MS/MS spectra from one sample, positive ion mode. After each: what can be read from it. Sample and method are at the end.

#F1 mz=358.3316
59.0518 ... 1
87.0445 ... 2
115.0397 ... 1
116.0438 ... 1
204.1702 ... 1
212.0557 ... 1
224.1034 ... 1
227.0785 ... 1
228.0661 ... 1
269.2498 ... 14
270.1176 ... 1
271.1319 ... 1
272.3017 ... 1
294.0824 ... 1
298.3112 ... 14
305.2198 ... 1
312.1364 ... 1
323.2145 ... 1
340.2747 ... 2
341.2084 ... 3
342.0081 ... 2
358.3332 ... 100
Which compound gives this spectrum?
Assigned ions: 298.3112 C19H40NO+, 269.2498 C17H33O2+, 115.0397 C5H7O3+, 87.0445 C4H7O2+. The ion is C21H44NO3+. tR 1192 s.

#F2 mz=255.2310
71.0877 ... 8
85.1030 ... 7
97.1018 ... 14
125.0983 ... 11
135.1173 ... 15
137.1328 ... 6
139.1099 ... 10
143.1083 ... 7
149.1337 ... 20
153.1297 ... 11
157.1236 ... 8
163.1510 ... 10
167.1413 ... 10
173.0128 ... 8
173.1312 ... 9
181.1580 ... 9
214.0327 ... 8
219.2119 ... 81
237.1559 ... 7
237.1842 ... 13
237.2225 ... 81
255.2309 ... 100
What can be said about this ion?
Fragments: 237.2225 C16H29O+, 219.2119 C16H27+, 157.1236 C9H17O2+, 143.1083 C8H15O2+, 135.1173 C10H15+, 97.1018 C7H13+. The ion is C16H31O2+. tR 1417 s.

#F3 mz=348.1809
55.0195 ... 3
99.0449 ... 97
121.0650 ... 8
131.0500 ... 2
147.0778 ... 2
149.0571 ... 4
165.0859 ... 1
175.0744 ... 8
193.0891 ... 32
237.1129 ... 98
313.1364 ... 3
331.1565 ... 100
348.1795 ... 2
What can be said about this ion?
Ion C19H26NO5+, likely [M+NH4]+ of C19H22O5; structure open. tR 1291 s.
Possible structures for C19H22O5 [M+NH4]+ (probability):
19% O=C(CCOCCOc1ccccc1)OCCOc1ccccc1 (in silico)
81% something else

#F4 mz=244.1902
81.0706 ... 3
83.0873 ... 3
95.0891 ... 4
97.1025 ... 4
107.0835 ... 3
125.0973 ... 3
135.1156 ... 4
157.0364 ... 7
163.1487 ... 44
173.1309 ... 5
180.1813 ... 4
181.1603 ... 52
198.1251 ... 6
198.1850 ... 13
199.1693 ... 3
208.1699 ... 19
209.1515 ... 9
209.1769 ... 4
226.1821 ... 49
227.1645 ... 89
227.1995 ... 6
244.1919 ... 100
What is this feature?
The ion is C13H26NO3+. tR 1482 s.
Possible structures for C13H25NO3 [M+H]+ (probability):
11% 13-amino-13-oxotridecanoic acid, NC(=O)CCCCCCCCCCCC(=O)O (in silico)
89% something else

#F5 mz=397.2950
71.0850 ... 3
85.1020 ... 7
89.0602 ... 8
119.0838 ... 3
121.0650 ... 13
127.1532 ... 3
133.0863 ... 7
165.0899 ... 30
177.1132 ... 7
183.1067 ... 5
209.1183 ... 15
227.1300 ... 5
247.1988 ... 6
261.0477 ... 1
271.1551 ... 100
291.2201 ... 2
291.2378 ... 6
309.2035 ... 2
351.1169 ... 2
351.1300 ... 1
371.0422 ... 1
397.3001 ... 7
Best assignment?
Ion C23H41O5+, likely [M+H]+ of C23H40O5; structure open. tR 1346 s.
Possible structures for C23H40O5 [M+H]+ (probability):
30% CCCCCCC(C)(C)c1ccc(OCCOCCOCCOCCO)cc1
20% nonoxynol 4, CCCCCCCCCc1ccc(OCCOCCOCCOCCO)cc1
3% CC(C)CCCCCCc1ccc(OCCOCCOCCOCCO)cc1
47% something else

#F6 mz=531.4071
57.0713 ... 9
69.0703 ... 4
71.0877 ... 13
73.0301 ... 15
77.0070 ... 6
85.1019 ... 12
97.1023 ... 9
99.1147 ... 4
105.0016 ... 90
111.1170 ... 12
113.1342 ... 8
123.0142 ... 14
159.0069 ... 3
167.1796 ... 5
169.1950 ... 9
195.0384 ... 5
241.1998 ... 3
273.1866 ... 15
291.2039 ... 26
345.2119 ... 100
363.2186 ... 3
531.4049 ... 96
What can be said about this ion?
Fragments: 345.2119 C18H33O4S+, 273.1866 C18H25O2+, 105.0016 C3H5O2S+. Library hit: CCCCCCCCCCCCOC(=O)CCSCCC(=O)OCCCCCCC(O)CCCCC; C30H58O5S; [M+H]+. Branching and double-bond position are not determined by this spectrum. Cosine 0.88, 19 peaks. tR 1661 s.

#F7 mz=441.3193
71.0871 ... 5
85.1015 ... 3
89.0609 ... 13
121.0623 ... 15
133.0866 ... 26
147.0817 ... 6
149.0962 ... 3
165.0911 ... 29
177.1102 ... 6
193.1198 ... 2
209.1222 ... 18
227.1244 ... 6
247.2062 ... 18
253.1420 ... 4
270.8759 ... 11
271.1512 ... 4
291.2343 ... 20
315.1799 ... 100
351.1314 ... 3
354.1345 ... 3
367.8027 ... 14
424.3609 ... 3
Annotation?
Assigned ions: 315.1799 C16H27O6+, 291.2343 C19H31O2+, 165.0911 C10H13O2+. Ion C25H45O6+, likely [M+H]+ of C25H44O6; structure open. tR 1341 s.
Possible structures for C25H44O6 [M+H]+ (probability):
23% CCCCCCC(C)(C)c1ccc(OCCOCCOCCOCCOCCO)cc1
22% CCCCCCCCCc1ccc(OCCOCCOCCOCCOCCO)cc1
55% something else

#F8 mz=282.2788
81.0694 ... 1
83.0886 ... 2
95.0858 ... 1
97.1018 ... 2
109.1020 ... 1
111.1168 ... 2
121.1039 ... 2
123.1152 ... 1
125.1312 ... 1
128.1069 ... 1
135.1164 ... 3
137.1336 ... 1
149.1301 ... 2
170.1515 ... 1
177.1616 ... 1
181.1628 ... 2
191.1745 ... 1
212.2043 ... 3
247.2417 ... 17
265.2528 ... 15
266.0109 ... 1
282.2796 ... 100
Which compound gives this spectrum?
The ion is C18H36NO+. tR 1413 s.

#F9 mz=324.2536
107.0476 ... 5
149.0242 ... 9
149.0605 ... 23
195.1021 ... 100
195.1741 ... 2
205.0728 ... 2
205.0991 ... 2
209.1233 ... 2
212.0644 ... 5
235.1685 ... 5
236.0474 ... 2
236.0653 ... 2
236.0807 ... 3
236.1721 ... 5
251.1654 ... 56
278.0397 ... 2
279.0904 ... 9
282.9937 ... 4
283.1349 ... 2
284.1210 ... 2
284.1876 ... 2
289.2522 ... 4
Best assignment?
Ion C19H34NO3+, likely [M+NH4]+ of C19H30O3; structure open. tR 1392 s.
Possible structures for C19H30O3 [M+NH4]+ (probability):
48% ethyl 3-(3,5-ditert-butyl-4-hydroxyphenyl)propanoate, CCOC(=O)CCc1cc(C(C)(C)C)c(O)c(C(C)(C)C)c1
4% ethyl 3-[3,5-di(butan-2-yl)-4-hydroxyphenyl]propanoate, CCOC(=O)CCc1cc(C(C)CC)c(O)c(C(C)CC)c1
48% something else

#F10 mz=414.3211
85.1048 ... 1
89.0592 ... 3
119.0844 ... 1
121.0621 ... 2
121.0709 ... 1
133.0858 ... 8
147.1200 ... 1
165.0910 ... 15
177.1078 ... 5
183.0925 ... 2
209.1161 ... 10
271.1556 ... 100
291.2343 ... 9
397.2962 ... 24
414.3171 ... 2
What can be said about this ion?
Assigned ions: 397.2962 C23H41O5+, 271.1556 C14H23O5+, 165.0910 C10H13O2+. Ion C23H44NO5+, likely [M+NH4]+ of C23H40O5; structure open. tR 1344 s.
Possible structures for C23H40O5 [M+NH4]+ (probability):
30% CCCCCCC(C)(C)c1ccc(OCCOCCOCCOCCO)cc1
70% something else

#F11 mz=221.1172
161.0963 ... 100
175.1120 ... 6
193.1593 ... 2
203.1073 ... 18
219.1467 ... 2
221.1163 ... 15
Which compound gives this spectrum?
The ion is C13H17O3+. tR 1308 s.

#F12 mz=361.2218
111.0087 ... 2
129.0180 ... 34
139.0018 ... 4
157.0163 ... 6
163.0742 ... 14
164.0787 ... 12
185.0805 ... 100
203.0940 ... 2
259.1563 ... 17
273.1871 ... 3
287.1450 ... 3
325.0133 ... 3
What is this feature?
Fragments: 185.0805 C9H13O4+, 129.0180 C5H5O4+. Putatively Tributyl citrate (C18H32O7, [M+H]+): O(CCCC)C(=O)CC(O)(CC(=O)OCCCC)C(=O)OCCCC. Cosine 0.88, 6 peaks. tR 1329 s.

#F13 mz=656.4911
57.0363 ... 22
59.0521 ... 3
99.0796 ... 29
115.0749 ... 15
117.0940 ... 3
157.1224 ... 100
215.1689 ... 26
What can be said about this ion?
The ion is C33H70NO11+. tR 1282 s.

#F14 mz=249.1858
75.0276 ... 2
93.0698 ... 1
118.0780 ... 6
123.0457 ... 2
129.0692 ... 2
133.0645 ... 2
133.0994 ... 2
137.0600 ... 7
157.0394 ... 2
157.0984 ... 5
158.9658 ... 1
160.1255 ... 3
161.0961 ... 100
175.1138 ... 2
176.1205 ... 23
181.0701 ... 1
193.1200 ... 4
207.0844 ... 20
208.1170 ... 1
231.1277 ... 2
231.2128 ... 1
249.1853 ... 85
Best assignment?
Assigned ions: 161.0961 C11H13O+, 137.0600 C8H9O2+. The ion is C16H25O2+. tR 1516 s.

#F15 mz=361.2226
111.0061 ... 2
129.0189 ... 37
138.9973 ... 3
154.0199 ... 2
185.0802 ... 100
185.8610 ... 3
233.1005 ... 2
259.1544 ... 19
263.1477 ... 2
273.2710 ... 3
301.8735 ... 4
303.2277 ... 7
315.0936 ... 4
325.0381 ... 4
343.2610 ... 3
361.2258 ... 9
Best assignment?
[M+H]+, C18H32O7, CCCCOC(=O)CC(O)(CC(=O)OCCCC)C(=O)OCCCC, Tributyl citrate [level 2]. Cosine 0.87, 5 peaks. tR 1400 s.

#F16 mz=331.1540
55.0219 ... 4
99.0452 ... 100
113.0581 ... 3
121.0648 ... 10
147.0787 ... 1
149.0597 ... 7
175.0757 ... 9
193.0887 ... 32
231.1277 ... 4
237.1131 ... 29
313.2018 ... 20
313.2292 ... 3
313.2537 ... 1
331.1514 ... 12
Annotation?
Assigned ions: 237.1131 C13H17O4+, 99.0452 C5H7O2+. Ion C19H23O5+, likely [M+H]+ of C19H22O5; structure open. tR 1291 s.
Possible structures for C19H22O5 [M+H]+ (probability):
21% O=C(CCOCCOc1ccccc1)OCCOc1ccccc1 (in silico)
79% something else

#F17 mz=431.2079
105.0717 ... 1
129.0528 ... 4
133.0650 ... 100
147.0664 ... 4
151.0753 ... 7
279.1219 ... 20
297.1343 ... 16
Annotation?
Ion C24H31O7+, likely [M+H]+ of C24H30O7; structure open. tR 1176 s.

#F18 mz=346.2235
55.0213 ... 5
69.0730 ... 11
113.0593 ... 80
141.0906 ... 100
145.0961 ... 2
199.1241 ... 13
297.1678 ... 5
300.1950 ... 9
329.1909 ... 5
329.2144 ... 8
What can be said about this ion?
Ion C17H32NO6+, likely [M+NH4]+ of C17H28O6; structure open. tR 1257 s.

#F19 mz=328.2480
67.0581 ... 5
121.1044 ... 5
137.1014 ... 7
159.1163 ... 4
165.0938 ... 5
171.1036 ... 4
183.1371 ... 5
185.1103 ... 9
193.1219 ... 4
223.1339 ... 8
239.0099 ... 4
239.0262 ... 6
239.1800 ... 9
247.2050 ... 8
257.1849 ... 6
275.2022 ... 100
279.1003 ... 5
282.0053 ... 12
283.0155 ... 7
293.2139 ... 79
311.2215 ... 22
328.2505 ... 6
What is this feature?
Peaks explained: 311.2215 C18H31O4+, 293.2139 C18H29O3+, 275.2022 C18H27O2+, 247.2050 C17H27O+, 239.1800 C18H23+, 171.1036 C9H15O3+. The ion is C18H34NO4+. tR 1174 s.

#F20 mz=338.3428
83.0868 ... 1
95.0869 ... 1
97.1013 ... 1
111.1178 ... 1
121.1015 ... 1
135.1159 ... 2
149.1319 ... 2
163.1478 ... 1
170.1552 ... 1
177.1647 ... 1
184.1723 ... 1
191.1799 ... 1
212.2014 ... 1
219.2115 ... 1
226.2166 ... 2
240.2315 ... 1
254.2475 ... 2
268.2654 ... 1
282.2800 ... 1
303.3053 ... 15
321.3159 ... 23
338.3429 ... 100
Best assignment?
The ion is C22H44NO+. tR 1540 s.

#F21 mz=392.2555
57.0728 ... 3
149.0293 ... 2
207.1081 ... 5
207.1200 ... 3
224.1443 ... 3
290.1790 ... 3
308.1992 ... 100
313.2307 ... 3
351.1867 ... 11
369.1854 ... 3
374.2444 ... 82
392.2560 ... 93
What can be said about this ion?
Peaks explained: 374.2444 C21H32N3O3+, 308.1992 C16H26N3O3+. Ion C21H34N3O4+, likely [M+H]+ of C21H33N3O4; structure open. Likely class: Benzene and substituted derivatives. tR 1220 s.
Possible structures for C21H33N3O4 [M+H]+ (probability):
4% CC(C)(C)C(=O)Nc1cc(NC(=O)C(C)(C)C)c(O)c(NC(=O)C(C)(C)C)c1 (in silico)
4% CC(C)CC(=O)Nc1cc(NC(=O)CC(C)C)c(O)c(NC(=O)CC(C)C)c1 (in silico)
3% CCCCC(=O)Nc1cc(NC(=O)CCCC)c(O)c(NC(=O)CCCC)c1 (in silico)
89% something else

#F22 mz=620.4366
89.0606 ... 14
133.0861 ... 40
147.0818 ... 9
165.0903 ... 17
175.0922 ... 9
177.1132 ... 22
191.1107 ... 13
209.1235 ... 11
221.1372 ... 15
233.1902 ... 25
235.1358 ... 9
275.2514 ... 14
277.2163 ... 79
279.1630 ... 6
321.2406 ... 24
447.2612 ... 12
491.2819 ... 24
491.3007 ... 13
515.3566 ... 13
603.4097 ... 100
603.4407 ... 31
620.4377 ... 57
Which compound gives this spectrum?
Peaks explained: 603.4097 C32H59O10+, 277.2163 C18H29O2+, 233.1902 C16H25O+, 133.0861 C6H13O3+. The ion is C32H62NO10+. tR 1290 s.

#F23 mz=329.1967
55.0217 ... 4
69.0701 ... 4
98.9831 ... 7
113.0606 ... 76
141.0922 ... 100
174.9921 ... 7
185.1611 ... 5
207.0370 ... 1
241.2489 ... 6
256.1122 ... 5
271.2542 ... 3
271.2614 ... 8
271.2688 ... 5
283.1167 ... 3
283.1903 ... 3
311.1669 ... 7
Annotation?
The ion is C17H29O6+. This ion alone may not settle the call. tR 1258 s.

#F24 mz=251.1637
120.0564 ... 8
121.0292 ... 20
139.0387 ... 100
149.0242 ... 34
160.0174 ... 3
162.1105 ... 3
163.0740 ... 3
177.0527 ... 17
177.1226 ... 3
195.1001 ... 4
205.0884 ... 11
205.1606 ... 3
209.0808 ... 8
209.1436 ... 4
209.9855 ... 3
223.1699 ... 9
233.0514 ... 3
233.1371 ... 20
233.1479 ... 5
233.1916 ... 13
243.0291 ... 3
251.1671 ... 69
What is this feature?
Fragments: 223.1699 C14H23O2+, 139.0387 C7H7O3+, 121.0292 C7H5O2+. Ion C15H23O3+, likely [M+H]+ of C15H22O3; structure open. tR 1359 s.
Possible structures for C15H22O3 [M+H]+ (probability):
30% 2-Ethylhexyl salicylate, CCCCC(CC)COC(=O)c1ccccc1O
25% Octylparaben, CCCCCCCCOC(=O)c1ccc(O)cc1
7% 2-Ethylhexylparaben, CCCCC(CC)COC(=O)c1ccc(O)cc1
3% 6-methylheptyl 4-hydroxybenzoate, CC(C)CCCCCOC(=O)c1ccc(O)cc1
35% something else

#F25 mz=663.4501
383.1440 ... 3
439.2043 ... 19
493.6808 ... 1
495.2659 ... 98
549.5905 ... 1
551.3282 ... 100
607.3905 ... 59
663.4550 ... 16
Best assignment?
Fragment formulas: 607.3905 C38H56O4P+, 551.3282 C34H48O4P+, 495.2659 C30H40O4P+. [M+H]+, C42H63O4P, c1cc(C(C)(C)C)cc(C(C)(C)C)c1OP(=O)(Oc1ccc(C(C)(C)C)cc1C(C)(C)C)Oc1ccc(C(C)(C)C)cc1C(C)(C)C, Tris(2,4-di-tert-butylphenyl)phosphate [level 2] No standard was run, so an isomer is possible. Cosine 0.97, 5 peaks. tR 1749 s.

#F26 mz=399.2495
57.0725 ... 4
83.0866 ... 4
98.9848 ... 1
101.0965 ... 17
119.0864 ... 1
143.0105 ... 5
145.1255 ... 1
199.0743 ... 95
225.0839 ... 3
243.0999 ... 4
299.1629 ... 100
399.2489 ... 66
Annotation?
Fragments: 299.1629 C12H28O6P+, 199.0743 C6H16O5P+. [M+H]+, C18H39O7P, CCCCOCCOP(=O)(OCCOCCCC)OCCOCCCC, Tri(butoxyethyl)phosphate [level 2]. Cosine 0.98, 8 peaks. tR 1294 s.

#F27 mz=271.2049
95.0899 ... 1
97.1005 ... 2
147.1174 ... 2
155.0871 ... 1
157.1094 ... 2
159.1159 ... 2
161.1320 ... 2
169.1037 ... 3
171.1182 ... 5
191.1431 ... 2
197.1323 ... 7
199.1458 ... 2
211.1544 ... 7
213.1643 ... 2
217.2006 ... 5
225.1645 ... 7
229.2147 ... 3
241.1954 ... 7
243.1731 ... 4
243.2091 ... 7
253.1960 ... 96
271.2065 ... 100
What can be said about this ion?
Peaks explained: 253.1960 C19H25+, 241.1954 C18H25+. The ion is C19H27O+. tR 1251 s.
Possible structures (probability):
6% Dehydroepiandrosterone, CC12CCC3C(CC=C4CC(O)CCC43C)C1CCC2=O as [M+H-H2O]+
4% CC(C)c1ccc2c(c1)CCC1C3(CCCC21C)CO3 as [M+H]+
90% something else

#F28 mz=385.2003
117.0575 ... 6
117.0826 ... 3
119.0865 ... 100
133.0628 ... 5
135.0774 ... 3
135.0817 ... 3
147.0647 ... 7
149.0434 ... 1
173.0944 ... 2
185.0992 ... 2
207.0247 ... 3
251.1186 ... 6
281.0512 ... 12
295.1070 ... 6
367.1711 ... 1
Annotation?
The ion is C23H29O5+. This ion alone may not settle the call. tR 1256 s.

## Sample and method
Acquired on: TripleTOF 5600
Study design: Aspergillus sydowii was grown at optimal (1 M) and saturated (5.13 M) NaCl to study the metabolome under hypersaline stress. Culture supernatants were compared with their matching salt media controls without the fungus.
Material: culture medium
Run type: medium control
Method: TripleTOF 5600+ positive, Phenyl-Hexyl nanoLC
Treatment: 5.13 M NaCl
Dataset: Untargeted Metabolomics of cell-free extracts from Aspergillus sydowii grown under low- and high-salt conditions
